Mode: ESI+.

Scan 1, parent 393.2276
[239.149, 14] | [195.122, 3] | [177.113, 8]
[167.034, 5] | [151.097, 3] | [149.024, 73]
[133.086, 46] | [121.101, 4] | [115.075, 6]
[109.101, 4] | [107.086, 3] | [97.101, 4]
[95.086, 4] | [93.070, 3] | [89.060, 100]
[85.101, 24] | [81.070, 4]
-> Ion C22H33O6+, likely [M+H]+ of C22H32O6; structure open. tR 10.6 min.
Annotated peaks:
  85.101: C6H13+
  95.086: C7H11+
  97.101: C7H13+
  109.101: C8H13+
  115.075: C6H11O2+
  149.024: C8H5O3+
  167.034: C8H7O4+
  239.149: C10H23O6+

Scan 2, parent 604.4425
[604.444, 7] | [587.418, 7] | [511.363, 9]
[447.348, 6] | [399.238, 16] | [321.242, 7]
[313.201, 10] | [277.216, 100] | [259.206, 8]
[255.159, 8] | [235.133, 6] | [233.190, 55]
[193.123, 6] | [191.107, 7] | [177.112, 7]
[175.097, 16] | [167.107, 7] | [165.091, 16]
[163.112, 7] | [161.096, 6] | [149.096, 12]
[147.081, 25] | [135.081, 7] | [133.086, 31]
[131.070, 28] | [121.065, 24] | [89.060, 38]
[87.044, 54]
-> Ion C32H62NO9+, likely [M+NH4]+ of C32H58O9; structure open. tR 10.7 min.
Annotated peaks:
  87.044: C4H7O2+
  121.065: C8H9O+
  131.070: C6H11O3+
  135.081: C9H11O+
  147.081: C10H11O+
  149.096: C10H13O+
  161.096: C11H13O+
  163.112: C11H15O+
  165.091: C10H13O2+
  167.107: C10H15O2+
  175.097: C8H15O4+
  191.107: C12H15O2+
  193.123: C12H17O2+
  233.190: C16H25O+
  235.133: C14H19O3+
  255.159: C14H23O4+
  259.206: C18H27O+
  277.216: C18H29O2+
  313.201: C17H29O5+
  321.242: C20H33O3+
  511.363: C29H51O7+ (loss of C3H11NO2)
  587.418: C32H59O9+ (loss of NH3)
  604.444: precursor

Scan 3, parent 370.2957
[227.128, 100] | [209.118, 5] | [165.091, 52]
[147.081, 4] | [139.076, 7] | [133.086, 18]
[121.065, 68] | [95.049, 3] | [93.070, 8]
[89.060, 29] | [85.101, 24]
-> Ion C21H40NO4+, likely [M+NH4]+ of C21H36O4; structure open. Likely class: Phenol ethers. tR 10.7 min.
Possible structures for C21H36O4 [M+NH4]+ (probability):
  CCCCCCC(C)(C)c1ccc(OCCOCCOCCO)cc1 0.29
  other 0.71
Annotated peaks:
  85.101: C6H13+
  93.070: C7H9+
  121.065: C8H9O+
  139.076: C8H11O2+
  147.081: C10H11O+
  165.091: C10H13O2+
  227.128: C12H19O4+

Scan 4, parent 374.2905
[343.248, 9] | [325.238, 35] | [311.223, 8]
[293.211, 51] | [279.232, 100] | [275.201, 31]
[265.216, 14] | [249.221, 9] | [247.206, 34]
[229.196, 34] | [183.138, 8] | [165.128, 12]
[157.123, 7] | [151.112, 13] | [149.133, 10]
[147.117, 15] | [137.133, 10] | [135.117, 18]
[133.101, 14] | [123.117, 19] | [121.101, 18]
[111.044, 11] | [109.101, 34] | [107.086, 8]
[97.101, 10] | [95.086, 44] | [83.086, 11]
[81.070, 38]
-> Composition C20H40NO5+; not identified further. tR 10.7 min.
Annotated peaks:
  81.070: C6H9+
  83.086: C6H11+
  95.086: C7H11+
  97.101: C7H13+
  107.086: C8H11+
  109.101: C8H13+
  111.044: C6H7O2+
  121.101: C9H13+
  123.117: C9H15+
  133.101: C10H13+
  135.117: C10H15+
  137.133: C10H17+
  147.117: C11H15+
  149.133: C11H17+
  151.112: C10H15O+
  157.123: C9H17O2+
  165.128: C11H17O+
  183.138: C11H19O2+
  229.196: C17H25+
  247.206: C17H27O+
  249.221: C17H29O+
  265.216: C17H29O2+
  275.201: C18H27O2+ (loss of C2H13NO3)
  279.232: C18H31O2+ (loss of C2H9NO3)
  293.211: C18H29O3+ (loss of C2H11NO2)
  311.223: C18H31O4+ (loss of C2H9NO)
  325.238: C19H33O4+ (loss of CH7NO)
  343.248: C19H35O5+ (loss of CH5N)

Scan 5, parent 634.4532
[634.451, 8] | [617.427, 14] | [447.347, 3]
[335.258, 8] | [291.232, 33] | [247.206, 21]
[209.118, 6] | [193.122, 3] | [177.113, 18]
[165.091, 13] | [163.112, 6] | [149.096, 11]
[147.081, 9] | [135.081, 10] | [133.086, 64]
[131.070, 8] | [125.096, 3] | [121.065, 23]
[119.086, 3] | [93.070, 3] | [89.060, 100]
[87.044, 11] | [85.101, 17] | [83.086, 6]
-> [M+NH4]+, C33H60O10, CCCCCCCCCc1ccc(OCCOCCOCCOCCOCCOCCOCCOCCOCCO)cc1, Nonoxynol-9 [level 2]. tR 10.7 min.
Annotated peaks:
  85.101: C6H13+ (piece *CCCCCC)
  87.044: C4H7O2+
  89.060: C4H9O2+ (piece *CCOCCO)
  93.070: C7H9+
  119.086: C9H11+
  121.065: C8H9O+
  131.070: C6H11O3+
  133.086: C6H13O3+ (piece *CCOCCOCCO)
  135.081: C9H11O+
  147.081: C10H11O+
  149.096: C10H13O+
  163.112: C11H15O+
  165.091: C10H13O2+
  177.113: C8H17O4+ (piece *CCOCCOCCOCCO)
  193.122: C12H17O2+
  209.118: C12H17O3+
  247.206: C17H27O+ (piece *CCOc1ccc(CCCCCCCCC)cc1)
  291.232: C19H31O2+ (piece *CCOCCOc1ccc(CCCCCCCCC)cc1)
  335.258: C21H35O3+ (piece *CCOCCOCCOc1ccc(CCCCCCCCC)cc1)
  617.427: C33H61O10+ (loss of NH3)
  634.451: precursor

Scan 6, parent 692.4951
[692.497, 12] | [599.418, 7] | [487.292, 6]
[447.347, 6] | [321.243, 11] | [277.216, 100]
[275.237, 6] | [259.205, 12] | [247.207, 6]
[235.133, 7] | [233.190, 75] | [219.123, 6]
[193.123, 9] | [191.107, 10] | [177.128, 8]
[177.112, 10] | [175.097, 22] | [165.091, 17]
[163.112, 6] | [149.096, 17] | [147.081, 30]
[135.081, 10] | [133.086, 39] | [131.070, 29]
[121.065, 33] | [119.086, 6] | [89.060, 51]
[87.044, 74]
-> Ion C36H70NO11+, likely [M+NH4]+ of C36H66O11; structure open. tR 10.6 min.
Possible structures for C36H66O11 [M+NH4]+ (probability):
  CCCCCCCCCc1ccc(OCCOCCOCCOCCOCCOCCOCCOCCOCCOCCOC)cc1 0.10
  other 0.90
Annotated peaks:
  87.044: C4H7O2+
  89.060: C4H9O2+
  119.086: C9H11+
  121.065: C8H9O+
  131.070: C6H11O3+
  133.086: C6H13O3+
  135.081: C9H11O+
  147.081: C10H11O+
  149.096: C10H13O+
  163.112: C11H15O+
  165.091: C10H13O2+
  175.097: C8H15O4+
  177.112: C8H17O4+
  177.128: C12H17O+
  191.107: C12H15O2+
  193.123: C12H17O2+
  219.123: C10H19O5+
  233.190: C16H25O+
  235.133: C14H19O3+
  247.207: C17H27O+
  259.205: C18H27O+
  275.237: C19H31O+
  277.216: C18H29O2+
  321.243: C20H33O3+
  599.418: C33H59O9+ (loss of C3H11NO2)
  692.497: precursor

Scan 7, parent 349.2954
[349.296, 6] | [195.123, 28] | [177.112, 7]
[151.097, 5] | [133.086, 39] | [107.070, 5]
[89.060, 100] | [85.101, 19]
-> Composition C19H41O5+; not identified further. tR 10.7 min.
Annotated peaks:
  85.101: C6H13+
  107.070: C4H11O3+
  151.097: C6H15O4+
  195.123: C8H19O5+
  349.296: precursor

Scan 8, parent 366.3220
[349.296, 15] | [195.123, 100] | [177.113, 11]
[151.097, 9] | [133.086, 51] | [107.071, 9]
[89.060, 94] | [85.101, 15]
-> Ion C19H44NO5+, likely [M+NH4]+ of C19H40O5; structure open. tR 10.6 min.
Possible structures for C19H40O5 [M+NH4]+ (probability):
  2-[2-[2-(2-undecoxyethoxy)ethoxy]ethoxy]ethanol, CCCCCCCCCCCOCCOCCOCCOCCO 0.49
  other 0.51
Annotated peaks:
  85.101: C6H13+
  107.071: C4H11O3+
  151.097: C6H15O4+
  195.123: C8H19O5+
  349.296: C19H41O5+ (loss of NH3)

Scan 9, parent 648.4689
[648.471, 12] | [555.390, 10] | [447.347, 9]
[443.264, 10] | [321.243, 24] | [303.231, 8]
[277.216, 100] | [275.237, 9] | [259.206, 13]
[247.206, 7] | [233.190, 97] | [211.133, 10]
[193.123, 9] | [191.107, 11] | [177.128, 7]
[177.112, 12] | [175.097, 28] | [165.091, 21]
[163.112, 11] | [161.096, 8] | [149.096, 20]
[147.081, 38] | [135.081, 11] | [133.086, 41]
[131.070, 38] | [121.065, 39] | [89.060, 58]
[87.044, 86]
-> Ion C34H66NO10+, likely [M+NH4]+ of C34H62O10; structure open. tR 10.7 min.
Annotated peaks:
  87.044: C4H7O2+
  121.065: C8H9O+
  131.070: C6H11O3+
  135.081: C9H11O+
  147.081: C10H11O+
  149.096: C10H13O+
  161.096: C11H13O+
  163.112: C11H15O+
  165.091: C10H13O2+
  175.097: C8H15O4+
  177.128: C12H17O+
  191.107: C12H15O2+
  193.123: C12H17O2+
  211.133: C12H19O3+
  233.190: C16H25O+
  247.206: C17H27O+
  259.206: C18H27O+
  275.237: C19H31O+
  277.216: C18H29O2+
  303.231: C20H31O2+
  321.243: C20H33O3+
  555.390: C31H55O8+ (loss of C3H11NO2)
  648.471: precursor

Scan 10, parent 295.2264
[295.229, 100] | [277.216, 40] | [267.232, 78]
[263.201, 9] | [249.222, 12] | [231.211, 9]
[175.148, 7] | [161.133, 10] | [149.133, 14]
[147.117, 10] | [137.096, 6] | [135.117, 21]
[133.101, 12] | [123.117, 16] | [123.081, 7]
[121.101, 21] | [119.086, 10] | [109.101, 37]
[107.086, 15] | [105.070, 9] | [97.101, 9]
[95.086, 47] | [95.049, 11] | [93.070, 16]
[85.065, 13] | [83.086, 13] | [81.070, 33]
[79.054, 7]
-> Composition C18H31O3+; not identified further. tR 10.6 min.
Annotated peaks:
  79.054: C6H7+
  81.070: C6H9+
  83.086: C6H11+
  85.065: C5H9O+
  93.070: C7H9+
  95.049: C6H7O+
  95.086: C7H11+
  97.101: C7H13+
  105.070: C8H9+
  107.086: C8H11+
  109.101: C8H13+
  119.086: C9H11+
  121.101: C9H13+
  123.081: C8H11O+
  123.117: C9H15+
  133.101: C10H13+
  135.117: C10H15+
  137.096: C9H13O+
  147.117: C11H15+
  149.133: C11H17+
  161.133: C12H17+
  175.148: C13H19+
  231.211: C17H27+ (loss of CH2O2 + H2O)
  249.222: C17H29O+ (loss of CH2O2)
  263.201: C17H27O2+ (loss of CH4O)
  267.232: C17H31O2+ (loss of CO)
  277.216: C18H29O2+ (loss of H2O)
  295.229: precursor

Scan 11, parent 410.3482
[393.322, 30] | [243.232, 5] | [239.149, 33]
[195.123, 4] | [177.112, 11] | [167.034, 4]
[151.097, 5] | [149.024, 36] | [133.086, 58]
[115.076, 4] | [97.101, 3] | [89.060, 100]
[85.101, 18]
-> Ion C21H48NO6+, likely [M+NH4]+ of C21H44O6; structure open. tR 10.6 min.
Possible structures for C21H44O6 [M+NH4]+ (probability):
  2-[2-[2-[2-(2-undecoxyethoxy)ethoxy]ethoxy]ethoxy]ethanol, CCCCCCCCCCCOCCOCCOCCOCCOCCO 0.46
  CC(C)CCCCCCCCOCCOCCOCCOCCOCCO 0.04
  other 0.50
Annotated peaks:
  85.101: C6H13+
  115.076: C6H11O2+
  151.097: C6H15O4+
  239.149: C10H23O6+
  393.322: C21H45O6+ (loss of NH3)

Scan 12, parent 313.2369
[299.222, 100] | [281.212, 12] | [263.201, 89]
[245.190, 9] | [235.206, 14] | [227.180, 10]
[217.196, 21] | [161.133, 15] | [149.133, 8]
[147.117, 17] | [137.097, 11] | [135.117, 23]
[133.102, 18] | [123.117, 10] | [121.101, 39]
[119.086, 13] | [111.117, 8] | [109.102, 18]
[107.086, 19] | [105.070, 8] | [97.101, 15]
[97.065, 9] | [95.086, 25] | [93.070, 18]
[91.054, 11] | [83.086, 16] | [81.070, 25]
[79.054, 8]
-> Ion C18H33O4+, likely [M+H]+ of C18H32O4; structure open. tR 10.7 min.
Annotated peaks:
  79.054: C6H7+
  81.070: C6H9+
  83.086: C6H11+
  91.054: C7H7+
  93.070: C7H9+
  95.086: C7H11+
  97.065: C6H9O+
  97.101: C7H13+
  105.070: C8H9+
  107.086: C8H11+
  109.102: C8H13+
  111.117: C8H15+
  119.086: C9H11+
  121.101: C9H13+
  123.117: C9H15+
  133.102: C10H13+
  135.117: C10H15+
  137.097: C9H13O+
  147.117: C11H15+
  149.133: C11H17+
  161.133: C12H17+
  217.196: C16H25+ (loss of C2H8O4)
  227.180: C17H23+ (loss of CH10O4)
  235.206: C16H27O+ (loss of C2H6O3)
  245.190: C17H25O+ (loss of CH8O3)
  263.201: C17H27O2+ (loss of CH6O2)
  281.212: C17H29O3+ (loss of CH4O)
  299.222: C17H31O4+ (loss of CH2)

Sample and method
Source given for the study: environmental samples
Acquired on: Q-Exactive
Preparation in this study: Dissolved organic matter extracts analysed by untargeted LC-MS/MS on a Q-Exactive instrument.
Method: Q-Exactive LC-MS/MS
Material: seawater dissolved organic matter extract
Title: DOM Scripps Pier - 02162016
Accession: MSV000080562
